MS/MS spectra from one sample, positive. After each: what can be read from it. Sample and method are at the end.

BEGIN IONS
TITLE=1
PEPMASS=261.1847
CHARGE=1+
105.071 16 C8H9+
119.086 20 C9H11+
131.086 63 C10H11+
135.014 31
145.101 48 C11H13+
153.024 16
159.119 18
191.107 34 C12H15O2+ (loss of C5H10)
201.043 14
201.164 16 C15H21+ (loss of C2H4O2)
214.962 18
215.180 57 C16H23+ (loss of CH2O2)
247.047 18
261.188 100 C17H25O2+ precursor
END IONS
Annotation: Ion formula C17H25O2+; adduct and structure open. Confidence 1.00. tR 677 s. CE 32.

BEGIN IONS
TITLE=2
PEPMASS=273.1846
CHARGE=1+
117.069 5 C9H9+
129.070 7 C10H9+
131.086 5 C10H11+
143.085 7 C11H11+
145.065 7 C10H9O+
145.101 5 C11H13+
157.101 11 C12H13+
171.117 14 C13H15+
185.133 7 C14H17+ (loss of C4H8O2)
203.107 5 C13H15O2+ (loss of C5H10)
227.179 24 C17H23+ (loss of CH2O2)
245.191 5 C17H25O+ (loss of CO)
255.172 13
273.185 100 C18H25O2+ precursor
END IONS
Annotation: Ion formula C18H25O2+; adduct and structure open. Confidence 1.00. tR 678 s. CE 32.

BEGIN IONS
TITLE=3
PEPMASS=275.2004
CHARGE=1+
105.070 7 C8H9+
119.085 7 C9H11+
131.086 11 C10H11+
133.101 7 C10H13+
145.101 11 C11H13+
147.117 6 C11H15+
159.117 6 C12H15+
173.133 6 C13H17+
187.112 6 C13H15O+ (loss of C5H12O)
215.181 7
229.198 5
239.179 6 C18H23+ (loss of 2 H2O)
257.190 13 C18H25O+ (loss of H2O)
275.201 100 C18H27O2+ precursor
END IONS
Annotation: Ion formula C18H27O2+; adduct and structure open. Confidence 1.00. tR 678 s. CE 32.

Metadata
MS platform: Thermo Q Exactive HF-X Orbitrap
Preparation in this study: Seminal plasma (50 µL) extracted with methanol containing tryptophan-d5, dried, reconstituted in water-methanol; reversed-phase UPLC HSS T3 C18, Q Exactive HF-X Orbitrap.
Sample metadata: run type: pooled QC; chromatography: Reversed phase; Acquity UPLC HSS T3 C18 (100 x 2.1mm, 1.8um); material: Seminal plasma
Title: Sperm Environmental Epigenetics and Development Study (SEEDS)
